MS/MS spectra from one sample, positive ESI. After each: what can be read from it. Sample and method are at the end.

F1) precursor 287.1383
55.9352 9
79.0546 8 C6H7+
81.0705 8 C6H9+
93.0699 6 C7H9+
95.0494 6 C6H7O+
102.0628 6
105.0704 7 C8H9+
119.0856 11 C9H11+
133.1007 8 C10H13+
143.0852 7 C11H11+
171.1176 7 C13H15+
203.1267 8
210.0915 9 C14H12NO+ (C2H7NO2 lost)
226.2153 12
227.1175 12 C14H15N2O+ (C2H4O2 lost)
244.0864 6
247.0199 11
269.1278 6
270.1110 10
272.1156 15 C15H16N2O3+•
275.2638 7
287.1382 100 C16H19N2O3+ precursor
The ion is C16H19N2O3+. May be an in-source fragment. RT = 402 s

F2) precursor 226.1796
55.0550 12 C4H7+
57.0706 8 C4H9+
67.0549 8 C5H7+
69.0705 11 C5H9+
79.0546 5 C6H7+
81.0704 17 C6H9+
83.0860 15 C6H11+
93.0702 7 C7H9+
95.0858 14 C7H11+
97.0650 5 C6H9O+
97.1015 9 C7H13+
100.0760 4 C5H10NO+
107.0857 10 C8H11+
111.0805 4 C7H11O+
121.1013 10 C9H13+
138.1277 4 C9H16N+ (C4H8O2 lost)
163.1480 18 C12H19+ (CH5NO2 lost)
173.1323 4
180.1744 42 C12H22N+ (CH2O2 lost)
181.1586 7 C12H21O+ (CH3NO lost)
198.1852 10
226.1799 100 C13H24NO2+ precursor
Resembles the [M+H-H2O]+ spectrum of FA 13:1;O2 (m/z 227.1642); the precursor differs by +HN -O. 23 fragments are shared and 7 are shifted. Ion formula C13H24NO2+. Probably O replaced by NH (such as acid to amide); the site is not known. The scaffold is a hypothesis. RT = 412 s

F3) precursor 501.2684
67.0550 5 C5H7+
69.0705 4 C5H9+
79.0548 5 C6H7+
81.0704 6 C6H9+
91.0545 6 C7H7+
93.0702 8 C7H9+
105.0702 7 C8H9+
107.0858 4 C8H11+
119.0855 4 C9H11+
121.1012 4 C9H13+
131.0855 6 C10H11+
133.1011 5 C10H13+
145.1011 8 C11H13+
149.0960 6 C10H13O+
163.1113 9 C11H15O+
219.1739 7 C15H23O+
229.1583 5 C16H21O+
247.1689 12 C16H23O2+
265.1793 8
321.2054 30
339.2160 100 C19H31O5+
340.2191 10
C25H41O10+; most likely C25H40O10 as [M+H]+. No structure assigned. RT = 400 s

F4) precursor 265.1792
67.0548 7 C5H7+
69.0705 7 C5H9+
79.0547 6 C6H7+
81.0704 13 C6H9+
91.0545 6 C7H7+
93.0703 11 C7H9+
95.0860 6 C7H11+
105.0701 8 C8H9+
107.0858 8 C8H11+
109.0649 5 C7H9O+
109.1012 5 C8H13+
121.1014 5 C9H13+
131.0857 8 C10H11+
145.1010 10 C11H13+
149.0959 8 C10H13O+
163.1114 14 C11H15O+
191.1070 5 C12H15O2+ (C4H10O lost)
201.1635 5 C15H21+ (CH2O2 + H2O lost)
219.1749 14 C15H23O+ (CH2O2 lost)
229.1578 9
247.1692 28 C16H23O2+ (H2O lost)
265.1794 100 C16H25O3+ precursor
The ion is C16H25O3+. RT = 394 s

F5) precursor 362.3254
57.0707 5 C4H9+
58.0658 1 C3H8N+
70.0658 10 C4H8N+
71.0861 1 C5H11+
86.0967 1 C5H12N+
88.0762 4 C4H10NO+
102.0919 3 C5H12NO+
132.1021 2 C6H14NO2+
146.1175 2 C7H16NO2+
212.2368 1 C14H30N+
256.2633 11 C16H34NO+
257.2657 1
300.2894 12 C18H38NO2+ (C2H6O2 lost)
301.2916 1
344.3164 1 C20H42NO3+ (H2O lost)
345.1567 1
362.3260 100 C20H44NO4+ precursor
The ion is C20H44NO4+. Class: Organonitrogen compounds. RT = 422 s

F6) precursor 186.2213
57.0707 66 C4H9+
58.0741 2
71.0862 39 C5H11+
85.1017 19 C6H13+
106.0651 3
186.2215 100 C12H28N+ precursor
The ion is C12H28N+. Class: Organonitrogen compounds. RT = 416 s

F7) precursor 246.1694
81.0705 4 C6H9+
91.0545 6 C7H7+
95.0859 6 C7H11+
109.1015 78 C8H13+
110.1049 4
119.0859 7 C9H11+
123.1170 20 C9H15+
127.1118 50 C8H15O+
133.1013 10 C10H13+
137.0960 7 C9H13O+
155.1062 9 C9H15O2+ (C3H9NO2 lost)
161.0960 5 C11H13O+ (CH11NO3 lost)
173.1171 19 C9H17O3+ (C3H7NO lost)
176.9714 6
179.1064 34 C11H15O2+ (CH9NO2 lost)
197.1172 100 C11H17O3+ (CH7NO lost)
198.1210 5
200.2442 5
205.1233 6
211.1327 24 C12H19O3+ (H2O + NH3 lost)
219.1739 5
229.1427 16
The ion is C12H24NO4+. Class: Keto acids and derivatives. RT = 402 s

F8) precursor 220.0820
55.0550 71 C4H7+
62.9906 2
65.0062 10 CH5OS+
69.0705 14 C5H9+
70.0658 4
71.9909 3 C2H2NS+
87.0268 2
95.0859 7 C7H11+
97.1015 35 C7H13+
100.0219 4 C4H6NS+ (*CCCN=C=S)
101.0297 3
108.0811 8 C7H10N+
112.1122 4 C7H14N+
114.0373 7 C5H8NS+ (*CCCCN=C=S)
122.0965 7 C8H12N+ (CH6OS2 lost)
123.1043 31
140.1070 3
147.0836 14 C7H15OS+ (*CCCCCCS(C)=O)
156.0840 100 C8H14NS+ (*CCCCCCCN=C=S)
157.0878 3
161.0997 4
220.0822 98 C9H18NOS2+ precursor
[M+H]+ of 7-Methylsulfinylheptyl isothiocyanate (C9H17NOS2); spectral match. CS(=O)CCCCCCCN=C=S. (Organosulfur compounds / Sulfoxides). RT = 418 s

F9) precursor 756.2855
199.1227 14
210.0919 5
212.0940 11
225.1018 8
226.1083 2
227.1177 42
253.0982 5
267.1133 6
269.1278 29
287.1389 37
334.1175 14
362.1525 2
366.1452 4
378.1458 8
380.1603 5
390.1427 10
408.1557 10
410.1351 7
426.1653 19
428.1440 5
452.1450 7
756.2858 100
No annotation. RT = 431 s

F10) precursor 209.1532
55.0550 18 C4H7+
57.0706 7 C4H9+
81.0705 6 C6H9+
83.0860 9 C6H11+
93.0702 5 C7H9+
95.0859 6 C7H11+
107.0858 9 C8H11+
109.0650 100 C7H9O+
109.0889 6
109.1011 8 C8H13+
117.9594 10
123.0808 10 C8H11O+ (C5H10O lost)
126.9566 7
135.0804 21 C9H11O+ (C4H10O lost)
144.0647 7
144.9676 5
151.1118 10 C10H15O+ (C3H6O lost)
153.0910 8 C9H13O2+ (C4H8 lost)
169.0602 11
173.1318 8 C13H17+ (2 H2O lost)
191.1429 40 C13H19O+ (H2O lost)
209.1531 30 C13H21O2+ precursor
The ion is C13H21O2+. RT = 390 s

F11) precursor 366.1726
55.0550 9 C4H7+
67.0549 38 C5H7+
79.0549 16 C6H7+
81.0704 21 C6H9+
88.0398 18 C3H6NO2+
91.0546 17 C7H7+
93.0703 15 C7H9+
95.0131 10 C5H3O2+
95.0858 11 C7H11+
105.0700 10 C8H9+
111.0443 13 C6H7O2+
117.0700 13 C9H9+
119.0853 11 C9H11+
125.0058 10 C6H5OS+
131.0857 9 C10H11+
135.1169 12 C10H15+
197.0266 12 C9H9O3S+
244.1693 10 C16H22NO+
245.1529 9
261.1308 24 C16H21OS+
348.1615 9
366.1730 100 C19H28NO4S+ precursor
Best ion formula, uncertain: C19H28NO4S+. RT = 424 s

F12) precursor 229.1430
55.9352 3
67.0548 10 C5H7+
69.0704 10 C5H9+
81.0703 6 C6H9+
95.0498 7 C6H7O+
95.0860 11 C7H11+
105.0703 3
109.1014 100 C8H13+
110.1050 3
119.0858 3
123.1168 15 C9H15+
127.1118 54 C8H15O+
133.1008 10 C10H13+ (C2H8O4 lost)
137.0959 11 C9H13O+ (C3H8O3 lost)
155.1069 10 C9H15O2+ (C3H6O2 lost)
161.0961 10 C11H13O+ (CH8O3 lost)
163.9404 6
173.1175 12 C9H17O3+ (C3H4O lost)
179.1061 21 C11H15O2+ (CH6O2 lost)
181.9509 3
197.1172 23 C11H17O3+ (CH4O lost)
211.1320 3
The ion is C12H21O4+. Class: Keto acids and derivatives. RT = 402 s

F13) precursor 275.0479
86.0063 8 C3H4NS+
116.0498 2
132.0114 12 C4H6NO2S+
144.0443 100 C9H6NO+
145.0477 5
275.0481 18 C13H11N2O3S+ precursor
C13H11N2O3S+; most likely C13H10N2O3S as [M+H]+. No structure assigned. RT = 402 s.
Structure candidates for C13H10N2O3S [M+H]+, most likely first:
  Indolokine A4, O=C(C1=NC(C(=O)O)CS1)c1c[nH]c2ccccc12: 49%
  not listed: 51%

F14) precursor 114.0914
55.0550 7 C4H7+ (C2H5NO lost)
68.0501 2 C4H6N+ (C2H6O lost)
69.0705 7 C5H9+ (CH3NO lost)
71.0297 5
71.9909 16
72.9377 3
74.0606 50 C3H8NO+ (C3H4 lost)
79.0547 7 C6H7+ (H2O + NH3 lost)
80.0349 2
86.0605 1
90.9482 1
91.0577 1
96.0812 5 C6H10N+ (H2O lost)
97.0652 2 C6H9O+ (NH3 lost)
114.0915 100 C6H12NO+ precursor
The ion is C6H12NO+. RT = 402 s

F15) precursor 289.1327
115.0545 1 C9H7+
116.0495 1 C8H6N+
130.0651 3 C9H8N+
142.0647 1 C10H8N+
144.0808 4 C10H10N+
146.0598 4 C9H8NO+
147.0682 1
160.0754 5 C10H10NO+
172.0756 1 C11H10NO+
243.0913 1 C17H11N2+ (C2H6O lost)
245.1073 1 C17H13N2+ (C2H4O lost)
246.1143 1
256.0986 3
257.1065 6
258.1143 3
259.0864 2 C17H11N2O+ (C2H6 lost)
272.0936 4
273.1017 11 C18H13N2O+ (CH4 lost)
274.1095 8
275.1124 1
287.1170 6
289.1331 100 C19H17N2O+ precursor
C19H17N2O+; most likely C19H16N2O as [M+H]+. No structure assigned. RT = 416 s

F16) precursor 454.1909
53.0394 11 C4H5+
59.0499 4 C3H7O+
69.0342 25 C4H5O+
71.0497 5 C4H7O+
81.0340 37 C5H5O+
85.0289 13 C4H5O2+
87.0082 18 C3H3O3+
87.0445 4
97.0287 21 C5H5O2+
99.0444 10 C5H7O2+
105.0185 13 C3H5O4+
109.0286 56 C6H5O2+
127.0390 100 C6H7O3+
145.0493 4 C6H9O4+
159.0289 7 C6H7O5+
213.0394 26 C9H9O6+
231.0498 31 C9H11O7+
299.0393 5
317.0498 28
335.0605 85
336.0615 5
454.1910 22 C18H32NO12+ precursor
C18H32NO12+; most likely C18H28O12 as [M+NH4]+. No structure assigned. RT = 390 s

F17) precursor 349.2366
55.0550 7 C4H7+
57.0342 7 C3H5O+
67.0549 11 C5H7+
69.0704 8 C5H9+
79.0547 9 C6H7+
81.0704 11 C6H9+
91.0545 10 C7H7+
93.0703 12 C7H9+
95.0859 10 C7H11+
105.0702 13 C8H9+
107.0859 8 C8H11+
119.0858 6 C9H11+
121.0652 5 C8H9O+
131.0855 8 C10H11+
133.1011 8 C10H13+
145.1011 7 C11H13+
147.1163 7 C11H15+
257.1891 9
275.2001 62 C18H27O2+ (C3H6O2 lost)
276.2034 8
293.2112 10 C18H29O3+ (C3H4O lost)
349.2367 100 C21H33O4+ precursor
The ion is C21H33O4+. RT = 408 s.
Structure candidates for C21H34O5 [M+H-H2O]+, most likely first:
  CCC=CCC1C(=O)C=CC1CCCCCCCC(=O)OCC(O)CO: 21%
  not listed: 79%

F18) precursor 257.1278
57.0703 6 C4H9+
57.0865 5
62.0952 7
75.9448 6
88.0763 6 C4H10NO+
102.0916 8 C5H12NO+
115.8562 7
212.1069 16 C14H14NO+ (CH3NO lost)
228.0895 27 C13H12N2O2+•
229.0968 28 C13H13N2O2+ (C2H4 lost)
229.1340 35 C14H17N2O+ (CO lost)
242.1044 40 C14H14N2O2+•
257.1279 100 C15H17N2O2+ precursor
The ion is C15H17N2O2+. RT = 414 s

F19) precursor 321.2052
57.0343 12 C3H5O+
67.0549 14 C5H7+
69.0705 13 C5H9+
79.0548 12 C6H7+
81.0704 17 C6H9+
91.0546 14 C7H7+
93.0702 15 C7H9+
95.0860 9 C7H11+
105.0701 13 C8H9+
107.0857 9 C8H11+
109.0649 10 C7H9O+
121.1012 10 C9H13+
131.0852 13 C10H11+
145.1011 16 C11H13+
149.0959 12 C10H13O+
163.1116 17 C11H15O+
201.1638 10 C15H21+
219.1742 16 C15H23O+
229.1588 12 C16H21O+ (C3H8O3 lost)
247.1691 28 C16H23O2+ (C3H6O2 lost)
265.1792 26
321.2054 100 C19H29O4+ precursor
The ion is C19H29O4+. RT = 400 s

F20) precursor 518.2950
67.0548 5 C5H7+
69.0706 7 C5H9+
79.0547 8 C6H7+
81.0704 7 C6H9+
93.0703 7 C7H9+
105.0703 7 C8H9+
107.0858 5 C8H11+
131.0853 10 C10H11+
133.1011 5 C10H13+
145.1010 10 C11H13+
149.0963 8 C10H13O+
163.1113 10 C11H15O+
219.1740 6 C15H23O+
229.1586 8 C16H21O+
247.1691 19 C16H23O2+
265.1791 16
321.2054 93
322.2072 9
339.2162 100 C19H31O5+
340.2194 11
483.2572 5
501.2685 17
C25H44NO10+; most likely C25H40O10 as [M+NH4]+. No structure assigned. RT = 392 s

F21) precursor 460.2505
55.0549 4 C4H7+
81.0702 5 C6H9+
95.0859 4 C7H11+
105.0702 7 C8H9+
126.0220 27 C2H8NO3S+
131.0857 5 C10H11+
143.0856 4 C11H11+
157.1012 11 C12H13+
183.1168 4 C14H15+
197.1324 3 C15H17+
199.1485 4 C15H19+
208.0644 6 C7H14NO4S+
209.1318 6
211.1485 4 C16H19+
225.1637 4 C17H21+
227.1428 5
235.1482 5
253.1586 5
317.2259 12 C24H29+
335.2365 25 C24H31O+
336.2409 3
460.2509 100 C26H38NO4S+ precursor
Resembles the [M+H-2H2O]+ spectrum of (((7a,12b)-7,12-dihydroxy-24-oxocholan-24-yl)amino)ethanesulfonic acid (CC(CCC(=O)NCCS(=O)(=O)O)C1CCC2C3C(O)CC4CCCCC4(C)C3CC(O)C12C, m/z 464.2829); the precursor differs by -H4. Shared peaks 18, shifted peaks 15. Ion formula C26H38NO4S+. The link is tentative. RT = 396 s

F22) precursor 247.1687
67.0547 4 C5H7+
79.0547 4 C6H7+
81.0704 6 C6H9+
91.0547 5 C7H7+
93.0704 8 C7H9+
105.0702 7 C8H9+
107.0857 5 C8H11+
117.0697 4 C9H9+
119.0857 5 C9H11+
121.1012 5 C9H13+
131.0857 8 C10H11+
137.0959 5 C9H13O+
145.1009 9 C11H13+
149.0959 10 C10H13O+ (C6H10O lost)
159.1165 5 C12H15+ (C4H8O2 lost)
163.1118 7 C11H15O+ (C5H8O lost)
179.1072 4 C11H15O2+ (C5H8 lost)
201.1641 5 C15H21+ (CH2O2 lost)
207.1386 6 C13H19O2+ (C3H4 lost)
219.1739 6 C15H23O+ (CO lost)
229.1590 9 C16H21O+ (H2O lost)
247.1689 100 C16H23O2+ precursor
The ion is C16H23O2+. May be an in-source fragment. Possibly an in-source product of F20. RT = 393 s

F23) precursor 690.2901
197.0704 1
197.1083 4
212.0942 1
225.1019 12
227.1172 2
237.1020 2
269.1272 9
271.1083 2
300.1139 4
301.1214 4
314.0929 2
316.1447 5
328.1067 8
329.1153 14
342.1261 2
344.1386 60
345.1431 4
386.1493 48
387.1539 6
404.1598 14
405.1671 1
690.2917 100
Unknown. RT = 391 s

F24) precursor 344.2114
81.0704 2 C6H9+
194.0960 1 C14H12N+
222.1150 1 C15H14N2+•
223.1230 2 C15H15N2+
237.1382 2 C16H17N2+
301.1685 1
302.1767 1
314.1659 1 C21H20N3+ (C2H6 lost)
328.1803 12 C22H22N3+ (CH4 lost)
329.1875 7
330.1913 1
344.2115 100 C23H26N3+ precursor
The ion is C23H26N3+. RT = 404 s.
Structure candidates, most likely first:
  Methyl violet 2B free base, CN(C)c1ccc(C(=C2C=CC(=N)C=C2)c2ccc(N(C)C)cc2)cc1 as [M+H]+: 30%
  CNc1ccc(C(=C2C=CC(=[N+](C)C)C=C2)c2ccc(NC)cc2)cc1 as [M]+ (in silico): 8%
  not listed: 62%

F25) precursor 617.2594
69.0705 6 C5H9+
94.0655 8 C6H8N+
122.0601 25 C7H8NO+
140.0705 47 C7H10NO2+
146.0600 8 C9H8NO+
148.0756 47 C9H10NO+
227.1175 7 C14H15N2O+
285.1245 8 C16H17N2O3+
287.1385 60 C16H19N2O3+
288.1432 3
316.1444 3
331.1670 5 C18H23N2O4+
390.1809 7 C23H24N3O3+
432.1896 13 C22H28N2O7+•
433.1978 11 C22H29N2O7+
458.1693 5
459.1762 4 C23H27N2O8+
572.2584 2
573.2700 100 C32H37N4O6+ (CO2 lost)
574.2739 16
599.2473 13
617.2599 35 C33H37N4O8+ precursor
C33H37N4O8+; most likely C33H36N4O8 as [M+H]+. No structure assigned. Class: Tetrapyrroles and derivatives. RT = 385 s

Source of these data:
Run type: pooled QC
Project: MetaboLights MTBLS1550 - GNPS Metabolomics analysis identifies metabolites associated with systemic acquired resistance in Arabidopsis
Keywords: GNPS Metabolomics MetaboLights
